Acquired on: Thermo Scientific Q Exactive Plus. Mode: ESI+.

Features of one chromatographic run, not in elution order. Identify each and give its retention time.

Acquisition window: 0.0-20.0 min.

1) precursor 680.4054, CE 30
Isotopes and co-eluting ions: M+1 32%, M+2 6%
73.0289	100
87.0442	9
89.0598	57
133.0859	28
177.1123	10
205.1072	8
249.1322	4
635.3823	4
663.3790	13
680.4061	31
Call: Ion C29H62NO16+, likely [M+NH4]+ of C29H58O16; structure open. (p = 0.90). Elutes at 8.3 min.
Chance of each structure for C29H58O16 [M+NH4]+: O=COCCOCCOCCOCCOCCOCCOCCOCCOCCOCCOCCOCCOCCOCCO (in silico), p=18%; O=C(O)CCOCCOCCOCCOCCOCCOCCOCCOCCOCCOCCOCCOCCOCCO, p=7%; COC(=O)COCCOCCOCCOCCOCCOCCOCCOCCOCCOCCOCCOCCOCCO, p=4%; not listed, p=71%
Peak formulas, by exact mass: m/z 680.4061 precursor; m/z 663.3790 C29H59O16+ (NH3 lost); m/z 635.3823 C28H59O15+ (CH3NO lost); m/z 205.1072 C9H17O5+; m/z 177.1123 C8H17O4+; m/z 89.0598 C4H9O2+; m/z 87.0442 C4H7O2+; m/z 73.0289 C3H5O2+

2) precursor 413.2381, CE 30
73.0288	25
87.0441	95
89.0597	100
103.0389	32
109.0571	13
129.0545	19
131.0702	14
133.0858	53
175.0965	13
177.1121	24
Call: Ion C18H37O10+, likely [M+H]+ of C18H36O10; structure open. (p = 0.91). Elutes at 8.1 min.
Chance of each structure for C18H36O10 [M+H]+: CCOC(=O)COCCOCCOCCOCCOCCOCCOCCO, p=6%; COC(=O)CCOCCOCCOCCOCCOCCOCCOCCO, p=4%; OCCOCCOC=COCCOCCOCCOCCOCCOCCO (in silico), p=3%; not listed, p=87%
Peak formulas, by exact mass: m/z 177.1121 C8H17O4+; m/z 175.0965 C8H15O4+; m/z 131.0702 C6H11O3+; m/z 129.0545 C6H9O3+; m/z 103.0389 C4H7O3+; m/z 89.0597 C4H9O2+; m/z 87.0441 C4H7O2+; m/z 73.0288 C3H5O2+

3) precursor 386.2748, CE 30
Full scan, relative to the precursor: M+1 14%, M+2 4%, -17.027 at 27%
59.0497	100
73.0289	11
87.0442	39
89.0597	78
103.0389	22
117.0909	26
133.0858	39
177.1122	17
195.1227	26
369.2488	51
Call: Ion C17H40NO8+, likely [M+NH4]+ of C17H36O8; structure open. (p = 0.95). Elutes at 7.6 min.
Chance of each structure for C17H36O8 [M+NH4]+: CC(CO)OCC(C)OCC(C)OCCOCCOCCOCCO (in silico), p=15%; CCCOCCOCCOCCOCCOCCOCCOCCO, p=4%; not listed, p=81%
Peak formulas, by exact mass: m/z 369.2488 C17H37O8+ (NH3 lost); m/z 195.1227 C8H19O5+; m/z 177.1122 C8H17O4+; m/z 117.0909 C6H13O2+; m/z 103.0389 C4H7O3+; m/z 89.0597 C4H9O2+; m/z 87.0442 C4H7O2+; m/z 73.0289 C3H5O2+; m/z 59.0497 C3H7O+

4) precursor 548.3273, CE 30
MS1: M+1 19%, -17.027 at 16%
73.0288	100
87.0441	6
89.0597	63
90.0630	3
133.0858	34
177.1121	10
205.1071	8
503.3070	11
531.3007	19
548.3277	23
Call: Ion C23H50NO13+, likely [M+NH4]+ of C23H46O13; structure open. (p = 0.88). Elutes at 7.6 min.
Chance of each structure for C23H46O13 [M+NH4]+: O=COCCOCCOCCOCCOCCOCCOCCOCCOCCOCCOCCO (in silico), p=20%; not listed, p=80%
Peak formulas, by exact mass: m/z 548.3277 precursor; m/z 531.3007 C23H47O13+ (NH3 lost); m/z 503.3070 C22H47O12+ (CH3NO lost); m/z 205.1071 C9H17O5+; m/z 177.1121 C8H17O4+; m/z 89.0597 C4H9O2+; m/z 87.0441 C4H7O2+; m/z 73.0288 C3H5O2+

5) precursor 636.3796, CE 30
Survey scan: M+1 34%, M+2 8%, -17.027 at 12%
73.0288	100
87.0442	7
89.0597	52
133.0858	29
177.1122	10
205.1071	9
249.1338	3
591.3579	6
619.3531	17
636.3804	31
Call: Ion C27H58NO15+, likely [M+NH4]+ of C27H54O15; structure open. (p = 0.97). Elutes at 8.1 min.
Chance of each structure for C27H54O15 [M+NH4]+: O=C(O)CCOCCOCCOCCOCCOCCOCCOCCOCCOCCOCCOCCOCCO, p=16%; O=COCCOCCOCCOCCOCCOCCOCCOCCOCCOCCOCCOCCOCCO (in silico), p=11%; COC(=O)COCCOCCOCCOCCOCCOCCOCCOCCOCCOCCOCCOCCO, p=7%; not listed, p=66%
Peak formulas, by exact mass: m/z 636.3804 precursor; m/z 619.3531 C27H55O15+ (NH3 lost); m/z 591.3579 C26H55O14+ (CH3NO lost); m/z 205.1071 C9H17O5+; m/z 177.1122 C8H17O4+; m/z 89.0597 C4H9O2+; m/z 87.0442 C4H7O2+; m/z 73.0288 C3H5O2+

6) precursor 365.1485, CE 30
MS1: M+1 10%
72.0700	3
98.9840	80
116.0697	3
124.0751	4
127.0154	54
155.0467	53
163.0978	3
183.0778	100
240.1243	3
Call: Composition C12H31O8P2+; not identified further. (p = 1.00). Elutes at 8.6 min.
Peak formulas, by exact mass: m/z 183.0778 C6H16O4P+; m/z 155.0467 C4H12O4P+; m/z 127.0154 C2H8O4P+; m/z 98.9840 H4O4P+

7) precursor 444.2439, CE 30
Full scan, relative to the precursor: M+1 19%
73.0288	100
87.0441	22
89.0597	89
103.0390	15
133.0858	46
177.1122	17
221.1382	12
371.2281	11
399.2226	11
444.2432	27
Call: Best ion formula, uncertain: C18H38NO11+. (p = 0.54). Elutes at 8.1 min.
Peak formulas, by exact mass: m/z 444.2432 precursor; m/z 399.2226 C17H35O10+ (CH3NO lost); m/z 371.2281 C16H35O9+ (C2H3NO2 lost); m/z 221.1382 C10H21O5+; m/z 177.1122 C8H17O4+; m/z 103.0390 C4H7O3+; m/z 89.0597 C4H9O2+; m/z 87.0441 C4H7O2+; m/z 73.0288 C3H5O2+

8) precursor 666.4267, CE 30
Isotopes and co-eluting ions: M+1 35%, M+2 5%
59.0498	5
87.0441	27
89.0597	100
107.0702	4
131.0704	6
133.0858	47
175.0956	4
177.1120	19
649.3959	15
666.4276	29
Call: Level 3: related to the [M+NH4]+ ion of HO-PEG13-OH, OCCOCCOCCOCCOCCOCCOCCOCCOCCOCCOCCOCCOCCO, with +C3H6O (+58.0419 Da). Likely C29H60O15, observed as [M+NH4]+. The formula is firmer than the structure. Elutes at 7.9 min.
Peak formulas, by exact mass: m/z 666.4276 precursor; m/z 177.1120 C8H17O4+; m/z 89.0597 C4H9O2+; m/z 87.0441 C4H7O2+

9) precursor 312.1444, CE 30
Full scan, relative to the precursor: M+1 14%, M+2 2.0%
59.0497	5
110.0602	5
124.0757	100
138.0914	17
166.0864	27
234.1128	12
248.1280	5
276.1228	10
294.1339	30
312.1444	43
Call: Composition C15H22NO6+; not identified further. (p = 0.99). Elutes at 7.8 min.
Peak formulas, by exact mass: m/z 312.1444 precursor; m/z 294.1339 C15H20NO5+ (H2O lost); m/z 276.1228 C15H18NO4+ (2 H2O lost); m/z 248.1280 C14H18NO3+ (CH2O2 + H2O lost); m/z 234.1128 C13H16NO3+ (C2H6O3 lost); m/z 166.0864 C9H12NO2+; m/z 138.0914 C8H12NO+; m/z 124.0757 C7H10NO+; m/z 110.0602 C6H8NO+; m/z 59.0497 C3H7O+

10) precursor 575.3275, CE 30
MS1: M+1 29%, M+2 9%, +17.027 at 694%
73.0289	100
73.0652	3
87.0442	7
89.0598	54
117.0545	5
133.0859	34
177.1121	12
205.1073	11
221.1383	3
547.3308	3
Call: Composition C25H51O14+; not identified further. (p = 0.95). Elutes at 7.9 min.
Peak formulas, by exact mass: m/z 205.1073 C9H17O5+; m/z 177.1121 C8H17O4+; m/z 117.0545 C5H9O3+; m/z 89.0598 C4H9O2+; m/z 87.0442 C4H7O2+; m/z 73.0289 C3H5O2+

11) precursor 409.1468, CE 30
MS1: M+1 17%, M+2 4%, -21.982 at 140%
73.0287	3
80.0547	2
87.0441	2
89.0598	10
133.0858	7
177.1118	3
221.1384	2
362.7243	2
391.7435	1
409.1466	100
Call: Ion C18H26NaO9+, likely [M+Na]+ of C18H26O9; structure open. This ion alone may not settle the call. (p = 0.93). Elutes at 8.4 min.
Peak formulas, by exact mass: m/z 409.1466 precursor; m/z 221.1384 C10H21O5+; m/z 177.1118 C8H17O4+; m/z 89.0598 C4H9O2+; m/z 87.0441 C4H7O2+; m/z 73.0287 C3H5O2+

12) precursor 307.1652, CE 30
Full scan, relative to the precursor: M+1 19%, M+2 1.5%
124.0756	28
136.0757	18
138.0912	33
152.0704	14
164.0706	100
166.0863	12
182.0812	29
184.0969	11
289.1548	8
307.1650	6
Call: Composition C16H23N2O4+; not identified further. (p = 0.99). Elutes at 7.5 min.
Peak formulas, by exact mass: m/z 307.1650 precursor; m/z 289.1548 C16H21N2O3+ (H2O lost); m/z 184.0969 C9H14NO3+; m/z 182.0812 C9H12NO3+; m/z 166.0863 C9H12NO2+; m/z 164.0706 C9H10NO2+; m/z 152.0704 C8H10NO2+; m/z 138.0912 C8H12NO+; m/z 136.0757 C8H10NO+; m/z 124.0756 C7H10NO+

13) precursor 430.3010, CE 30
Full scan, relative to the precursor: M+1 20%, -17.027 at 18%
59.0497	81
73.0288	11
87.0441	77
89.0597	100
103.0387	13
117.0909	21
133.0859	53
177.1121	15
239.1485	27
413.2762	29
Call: Ion C19H44NO9+, likely [M+NH4]+ of C19H40O9; structure open. (p = 0.92). Elutes at 7.9 min.
Chance of each structure for C19H40O9 [M+NH4]+: CC(CO)OCC(C)OCC(C)OCCOCCOCCOCCOCCO (in silico), p=15%; not listed, p=85%
Peak formulas, by exact mass: m/z 239.1485 C10H23O6+; m/z 177.1121 C8H17O4+; m/z 117.0909 C6H13O2+; m/z 103.0387 C4H7O3+; m/z 89.0597 C4H9O2+; m/z 87.0441 C4H7O2+; m/z 73.0288 C3H5O2+; m/z 59.0497 C3H7O+

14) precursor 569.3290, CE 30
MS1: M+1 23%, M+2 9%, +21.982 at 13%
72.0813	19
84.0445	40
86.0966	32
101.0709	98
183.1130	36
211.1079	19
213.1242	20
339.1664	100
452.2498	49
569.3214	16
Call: Ion C26H45N6O8+, likely [M+H]+ of C26H44N6O8; structure open. (p = 0.93). Elutes at 8.0 min.
Chance of each structure for C26H44N6O8 [M+H]+: CCC(C)C(NC(=O)C(CCC(N)=O)NC(=O)C(NC(=O)C1CCC(=O)N1)C(C)C)C(=O)NC(C(=O)O)C(C)C (in silico), p=6%; CC(C)CC(NC(=O)C(CCC(N)=O)NC(=O)C(NC(=O)C1CCC(=O)N1)C(C)C)C(=O)NC(C(=O)O)C(C)C (in silico), p=5%; not listed, p=89%
Peak formulas, by exact mass: m/z 452.2498 C21H34N5O6+; m/z 339.1664 C15H23N4O5+; m/z 213.1242 C10H17N2O3+; m/z 211.1079 C10H15N2O3+; m/z 183.1130 C9H15N2O2+; m/z 101.0709 C4H9N2O+; m/z 86.0966 C5H12N+; m/z 84.0445 C4H6NO+; m/z 72.0813 C4H10N+

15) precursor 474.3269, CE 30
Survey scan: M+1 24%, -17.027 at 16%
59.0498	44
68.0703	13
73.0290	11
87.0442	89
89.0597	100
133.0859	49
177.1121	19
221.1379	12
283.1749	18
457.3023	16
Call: Ion C21H48NO10+, likely [M+NH4]+ of C21H44O10; structure open. (p = 0.92). Elutes at 8.2 min.
Chance of each structure for C21H44O10 [M+NH4]+: CC(CO)OCC(C)OCC(C)OCCOCCOCCOCCOCCOCCO (in silico), p=12%; CC(O)COC(C)COC(C)COCCOCCOCCOCCOCCOCCO (in silico), p=4%; not listed, p=84%
Peak formulas, by exact mass: m/z 457.3023 C21H45O10+ (NH3 lost); m/z 283.1749 C12H27O7+; m/z 221.1379 C10H21O5+; m/z 177.1121 C8H17O4+; m/z 89.0597 C4H9O2+; m/z 87.0442 C4H7O2+; m/z 73.0290 C3H5O2+; m/z 59.0498 C3H7O+

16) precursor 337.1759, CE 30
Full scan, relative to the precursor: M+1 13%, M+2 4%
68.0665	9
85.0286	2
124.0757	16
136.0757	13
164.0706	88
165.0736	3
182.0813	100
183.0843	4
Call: Formula C17H24N2O5 ([M+H]+), rings plus double bonds: 7. No structure assigned. Elutes at 8.2 min.
Peak formulas, by exact mass: m/z 182.0813 C9H12NO3+; m/z 164.0706 C9H10NO2+; m/z 136.0757 C8H10NO+; m/z 124.0757 C7H10NO+

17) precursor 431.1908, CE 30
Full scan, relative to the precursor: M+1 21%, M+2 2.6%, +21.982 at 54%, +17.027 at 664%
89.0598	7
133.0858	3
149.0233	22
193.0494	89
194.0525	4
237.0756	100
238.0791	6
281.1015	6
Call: Ion C20H31O10+, likely [M+H]+ of C20H30O10; structure open. Class: Benzene and substituted derivatives. (p = 1.00). Elutes at 8.6 min.
Chance of each structure for C20H30O10 [M+H]+: O=C(OCCOCCOCCO)c1ccc(C(=O)OCCOCCOCCO)cc1, p=22%; O=C(OCCOCCOCCO)c1ccccc1C(=O)OCCOCCOCCO, p=3%; not listed, p=75%
Peak formulas, by exact mass: m/z 281.1015 C14H17O6+; m/z 237.0756 C12H13O5+; m/z 193.0494 C10H9O4+; m/z 149.0233 C8H5O3+; m/z 89.0598 C4H9O2+

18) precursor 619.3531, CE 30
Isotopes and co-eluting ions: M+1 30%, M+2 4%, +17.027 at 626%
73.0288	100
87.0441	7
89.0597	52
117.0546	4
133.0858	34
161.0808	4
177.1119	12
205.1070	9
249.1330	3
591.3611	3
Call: Ion C27H55O15+, likely [M+H]+ of C27H54O15; structure open. Class: Carboxylic acids and derivatives. (p = 0.94). Elutes at 8.1 min.
Chance of each structure for C27H54O15 [M+H]+: O=COCCOCCOCCOCCOCCOCCOCCOCCOCCOCCOCCOCCOCCO (in silico), p=15%; O=C(O)CCOCCOCCOCCOCCOCCOCCOCCOCCOCCOCCOCCOCCO, p=9%; not listed, p=76%
Peak formulas, by exact mass: m/z 205.1070 C9H17O5+; m/z 177.1119 C8H17O4+; m/z 89.0597 C4H9O2+; m/z 87.0441 C4H7O2+; m/z 73.0288 C3H5O2+

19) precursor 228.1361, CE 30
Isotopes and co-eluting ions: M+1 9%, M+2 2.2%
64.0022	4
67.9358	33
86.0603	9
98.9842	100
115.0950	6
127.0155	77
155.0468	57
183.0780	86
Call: Ion C8H23NO4P+, likely [M+NH4]+ of C8H19O4P; structure open. (p = 0.96). Elutes at 8.6 min.
Chance of each structure for C8H19O4P [M+NH4]+: butyl diethyl phosphate, CCCCOP(=O)(OCC)OCC, p=40%; diethyl 2-methylpropyl phosphate, CCOP(=O)(OCC)OCC(C)C, p=3%; not listed, p=57%
Peak formulas, by exact mass: m/z 183.0780 C6H16O4P+ (C2H7N lost); m/z 155.0468 C4H12O4P+ (C4H11N lost); m/z 127.0155 C2H8O4P+; m/z 98.9842 H4O4P+

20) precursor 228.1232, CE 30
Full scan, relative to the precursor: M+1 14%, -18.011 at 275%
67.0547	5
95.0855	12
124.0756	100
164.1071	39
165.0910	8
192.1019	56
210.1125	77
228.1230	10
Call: Ion C11H18NO4+, likely [M+H]+ of C11H17NO4; structure open. (p = 0.87). Elutes at 7.5 min.
Peak formulas, by exact mass: m/z 228.1230 precursor; m/z 210.1125 C11H16NO3+ (H2O lost); m/z 192.1019 C11H14NO2+ (2 H2O lost); m/z 165.0910 C10H13O2+ (CH5NO2 lost); m/z 164.1071 C10H14NO+ (CH2O2 + H2O lost); m/z 124.0756 C7H10NO+; m/z 95.0855 C7H11+; m/z 67.0547 C5H7+

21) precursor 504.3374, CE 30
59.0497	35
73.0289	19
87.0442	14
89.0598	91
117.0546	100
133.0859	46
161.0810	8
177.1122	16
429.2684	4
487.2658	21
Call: Ion C22H50NO11+, likely [M+NH4]+ of C22H46O11; structure open. (p = 0.94). Elutes at 7.6 min.
Chance of each structure for C22H46O11 [M+NH4]+: CC(O)COC(C)COCCOCCOCCOCCOCCOCCOCCOCCO (in silico), p=9%; CC(CO)OCC(C)OCCOCCOCCOCCOCCOCCOCCOCCO (in silico), p=5%; not listed, p=86%
Peak formulas, by exact mass: m/z 429.2684 C19H41O10+ (C3H9NO lost); m/z 177.1122 C8H17O4+; m/z 161.0810 C7H13O4+; m/z 117.0546 C5H9O3+; m/z 89.0598 C4H9O2+; m/z 87.0442 C4H7O2+; m/z 73.0289 C3H5O2+; m/z 59.0497 C3H7O+

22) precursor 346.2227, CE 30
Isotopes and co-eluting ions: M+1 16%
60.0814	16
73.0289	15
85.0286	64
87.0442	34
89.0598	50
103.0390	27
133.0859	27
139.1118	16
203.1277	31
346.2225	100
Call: Level 3: CAR 10:1;O2 | C17H31NO6 | [M+H]+. Only the carbons, unsaturation and extra oxygens of the chain are known. Elutes at 7.7 min.
Peak formulas, by exact mass: m/z 346.2225 precursor; m/z 203.1277 C10H19O4+; m/z 139.1118 C9H15O+; m/z 103.0390 C4H7O3+; m/z 89.0598 C4H9O2+; m/z 87.0442 C4H7O2+; m/z 85.0286 C4H5O2+; m/z 73.0289 C3H5O2+; m/z 60.0814 C3H10N+

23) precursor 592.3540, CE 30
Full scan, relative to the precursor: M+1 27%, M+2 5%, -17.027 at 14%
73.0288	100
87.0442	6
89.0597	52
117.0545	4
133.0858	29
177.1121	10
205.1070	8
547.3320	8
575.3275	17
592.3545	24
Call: Ion C25H54NO14+, likely [M+NH4]+ of C25H50O14; structure open. (p = 0.97). Elutes at 7.9 min.
Chance of each structure for C25H50O14 [M+NH4]+: O=COCCOCCOCCOCCOCCOCCOCCOCCOCCOCCOCCOCCO (in silico), p=19%; COC(=O)COCCOCCOCCOCCOCCOCCOCCOCCOCCOCCOCCO, p=5%; O=C(O)CCOCCOCCOCCOCCOCCOCCOCCOCCOCCOCCOCCO, p=4%; not listed, p=72%
Peak formulas, by exact mass: m/z 592.3545 precursor; m/z 575.3275 C25H51O14+ (NH3 lost); m/z 547.3320 C24H51O13+ (CH3NO lost); m/z 205.1070 C9H17O5+; m/z 177.1121 C8H17O4+; m/z 89.0597 C4H9O2+; m/z 87.0442 C4H7O2+; m/z 73.0288 C3H5O2+

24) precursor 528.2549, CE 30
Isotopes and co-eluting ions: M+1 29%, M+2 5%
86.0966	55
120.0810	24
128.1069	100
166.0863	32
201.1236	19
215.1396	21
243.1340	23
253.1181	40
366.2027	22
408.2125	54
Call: Ion C24H38N3O10+, likely [M+H]+ of C24H37N3O10; structure open. (p = 0.99). Elutes at 7.7 min.
Chance of each structure for C24H37N3O10 [M+H]+: CC(C)CC(NC1OC(CO)C(O)C(O)C1O)C(=O)NC(CO)C(=O)NC(Cc1ccccc1)C(=O)O (in silico), p=10%; not listed, p=90%
Peak formulas, by exact mass: m/z 408.2125 C20H30N3O6+; m/z 366.2027 C18H28N3O5+; m/z 253.1181 C12H17N2O4+; m/z 243.1340 C11H19N2O4+; m/z 215.1396 C10H19N2O3+; m/z 201.1236 C9H17N2O3+; m/z 166.0863 C9H12NO2+; m/z 128.1069 C7H14NO+; m/z 120.0810 C8H10N+; m/z 86.0966 C5H12N+

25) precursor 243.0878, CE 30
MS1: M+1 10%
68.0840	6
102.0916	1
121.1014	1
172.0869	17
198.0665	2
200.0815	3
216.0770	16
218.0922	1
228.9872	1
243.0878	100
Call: lumichrome, Cc1cc2nc3[nH]c(=O)[nH]c(=O)c3nc2cc1C; C12H10N4O2, [M+H]+. No standard was run. (p = 0.92). Elutes at 8.1 min.
Chance of each structure for C12H10N4O2 [M+H]+: lumichrome, Cc1cc2nc3[nH]c(=O)[nH]c(=O)c3nc2cc1C, p=92%; not listed, p=8%
Peak formulas, by exact mass: m/z 243.0878 precursor; m/z 216.0770 C11H10N3O2+ (HCN lost); m/z 200.0815 C11H10N3O+ (HNCO lost); m/z 198.0665 C11H8N3O+ (CH3NO lost); m/z 172.0869 C10H10N3+ (C2HNO2 lost)

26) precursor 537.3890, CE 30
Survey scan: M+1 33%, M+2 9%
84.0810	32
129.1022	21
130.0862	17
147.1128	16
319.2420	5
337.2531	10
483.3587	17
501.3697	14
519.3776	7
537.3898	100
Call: Putatively Lys-CA (C30H52N2O6, [M+H]+): CC(CCC(=O)NC(CCCCN)C(=O)O)C1CCC2C3C(O)CC4CC(O)CCC4(C)C3CC(O)C12C Ambiguous: Lys-bMCA (CC(CCC(=O)NC(CCCCN)C(=O)O)C1CCC2C3C(O)C(O)C4CC(O)CCC4(C)C3CCC12C) fits too. Elutes at 8.5 min.
Peak formulas, by exact mass: m/z 537.3898 precursor; m/z 519.3776 C30H51N2O5+ (H2O lost); m/z 501.3697 C30H49N2O4+ (2 H2O lost); m/z 483.3587 C30H47N2O3+ (3 H2O lost); m/z 147.1128 C6H15N2O2+; m/z 130.0862 C6H12NO2+; m/z 129.1022 C6H13N2O+; m/z 84.0810 C5H10N+

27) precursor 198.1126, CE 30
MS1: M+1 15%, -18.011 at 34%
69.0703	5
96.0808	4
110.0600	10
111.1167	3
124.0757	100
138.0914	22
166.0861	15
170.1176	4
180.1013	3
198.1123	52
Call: Ion C10H16NO3+, likely [M+H]+ of C10H15NO3; structure open. (p = 0.73). Elutes at 7.8 min.
Peak formulas, by exact mass: m/z 198.1123 precursor; m/z 166.0861 C9H12NO2+ (CH4O lost); m/z 138.0914 C8H12NO+ (C2H4O2 lost); m/z 124.0757 C7H10NO+ (C3H6O2 lost); m/z 110.0600 C6H8NO+ (C4H8O2 lost); m/z 96.0808 C6H10N+; m/z 69.0703 C5H9+

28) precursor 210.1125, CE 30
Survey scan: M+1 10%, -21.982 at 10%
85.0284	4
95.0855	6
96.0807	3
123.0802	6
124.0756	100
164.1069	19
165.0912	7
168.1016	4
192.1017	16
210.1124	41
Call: Composition C11H16NO3+; not identified further. May be an in-source fragment. (p = 1.00). Elutes at 8.1 min.
Peak formulas, by exact mass: m/z 210.1124 precursor; m/z 192.1017 C11H14NO2+ (H2O lost); m/z 168.1016 C9H14NO2+ (C2H2O lost); m/z 165.0912 C10H13O2+ (CH3NO lost); m/z 164.1069 C10H14NO+ (CH2O2 lost); m/z 124.0756 C7H10NO+ (C4H6O2 lost); m/z 123.0802 C8H11O+ (C3H5NO2 lost); m/z 95.0855 C7H11+

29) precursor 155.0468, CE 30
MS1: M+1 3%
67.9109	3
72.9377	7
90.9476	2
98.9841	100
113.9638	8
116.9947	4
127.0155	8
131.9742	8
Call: Composition C4H12O4P+; not identified further. May be an in-source fragment. (p = 1.00). Elutes at 8.5 min.
Peak formulas, by exact mass: m/z 127.0155 C2H8O4P+ (C2H4 lost); m/z 98.9841 H4O4P+ (C4H8 lost)

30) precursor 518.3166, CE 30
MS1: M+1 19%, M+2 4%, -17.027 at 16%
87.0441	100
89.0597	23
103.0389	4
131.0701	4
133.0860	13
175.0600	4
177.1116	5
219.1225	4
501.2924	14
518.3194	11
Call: Ion C22H48NO12+, likely [M+NH4]+ of C22H44O12; structure open. Class: Carboxylic acids and derivatives. (p = 0.99). Elutes at 7.8 min.
Chance of each structure for C22H44O12 [M+NH4]+: CC(=O)OCCOCCOCCOCCOCCOCCOCCOCCOCCOCCO (in silico), p=21%; COC(=O)CCOCCOCCOCCOCCOCCOCCOCCOCCOCCO, p=3%; not listed, p=76%
Peak formulas, by exact mass: m/z 518.3194 precursor; m/z 501.2924 C22H45O12+ (NH3 lost); m/z 177.1116 C8H17O4+; m/z 175.0600 C7H11O5+; m/z 103.0389 C4H7O3+; m/z 89.0597 C4H9O2+; m/z 87.0441 C4H7O2+
